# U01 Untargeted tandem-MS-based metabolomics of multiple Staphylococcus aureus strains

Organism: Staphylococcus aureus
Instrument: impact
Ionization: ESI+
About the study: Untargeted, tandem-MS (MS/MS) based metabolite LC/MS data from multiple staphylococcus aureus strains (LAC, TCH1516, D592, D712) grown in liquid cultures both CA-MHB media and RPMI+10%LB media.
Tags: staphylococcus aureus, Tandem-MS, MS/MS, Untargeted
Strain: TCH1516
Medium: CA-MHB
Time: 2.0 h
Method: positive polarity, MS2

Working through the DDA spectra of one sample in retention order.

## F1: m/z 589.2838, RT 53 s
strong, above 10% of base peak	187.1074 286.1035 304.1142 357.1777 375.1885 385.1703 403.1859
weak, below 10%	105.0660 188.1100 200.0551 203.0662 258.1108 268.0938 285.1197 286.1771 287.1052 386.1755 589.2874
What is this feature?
Likely formula C24H40N6O11 ([M+H]+, ion C24H41N6O11+). Likely class: Carboxylic acids and derivatives. Estimated probability 0.91.
Peak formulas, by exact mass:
  589.2874 C24H41N6O11+ (precursor)
  403.1859 C21H27N2O6+
  286.1035 C11H16N3O6+
  258.1108 C15H16NO3+
  187.1074 C8H15N2O3+
  105.0660 C3H9N2O2+
Structure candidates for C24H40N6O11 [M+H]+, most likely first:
  CC(NC(=O)C1CCCN1C(=O)C(NC(=O)C(NC(=O)C(CC(=O)O)NC(=O)C(N)CO)C(C)O)C(C)C)C(=O)O (in silico), p=0.11
  none of these, p=0.89

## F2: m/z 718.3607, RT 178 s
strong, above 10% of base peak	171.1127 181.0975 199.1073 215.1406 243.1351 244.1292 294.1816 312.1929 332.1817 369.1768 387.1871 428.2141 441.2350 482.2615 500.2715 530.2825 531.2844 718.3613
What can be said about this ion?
Likely formula C30H51N7O13 ([M+H]+, ion C30H52N7O13+). Likely class: Polypeptides. Estimated probability 0.95.
Peak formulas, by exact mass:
  718.3613 C30H52N7O13+ (precursor)
  294.1816 C15H24N3O3+
  199.1073 C9H15N2O3+
  181.0975 C9H13N2O2+
  171.1127 C8H15N2O2+

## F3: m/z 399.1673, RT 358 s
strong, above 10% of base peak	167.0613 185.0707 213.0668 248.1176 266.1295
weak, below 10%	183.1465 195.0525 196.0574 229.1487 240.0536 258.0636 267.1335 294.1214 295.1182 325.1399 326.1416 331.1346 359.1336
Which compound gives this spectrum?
Likely formula C20H22N4O5 ([M+H]+, ion C20H23N4O5+). Estimated probability 0.95.
Peak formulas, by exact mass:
  294.1214 C17H16N3O2+
  266.1295 C16H16N3O+
  248.1176 C16H14N3+
  213.0668 C12H9N2O2+
  185.0707 C11H9N2O+
  167.0613 C11H7N2+
Structure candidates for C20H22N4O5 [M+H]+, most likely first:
  CC(C)C(NC(=O)c1cc2c(cn1)[nH]c1ccccc12)C(=O)NC(CO)C(=O)O (in silico), p=0.20
  none of these, p=0.80

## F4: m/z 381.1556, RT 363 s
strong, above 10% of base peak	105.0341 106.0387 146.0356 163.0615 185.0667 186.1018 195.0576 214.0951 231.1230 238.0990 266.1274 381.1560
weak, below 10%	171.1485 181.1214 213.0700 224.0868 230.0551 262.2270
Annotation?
Ion formula C20H21N4O4+; adduct and structure open. This ion alone may not settle the call. Estimated probability 0.91.
Peak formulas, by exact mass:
  381.1560 C20H21N4O4+ (precursor)
  266.1274 C16H16N3O+
  231.1230 C12H15N4O+
  230.0551 C11H8N3O3+
  213.0700 C17H9+
  186.1018 C11H12N3+
  185.0667 C6H9N4O3+
  163.0615 C7H7N4O+
  146.0356 C7H4N3O+
  105.0341 C7H5O+
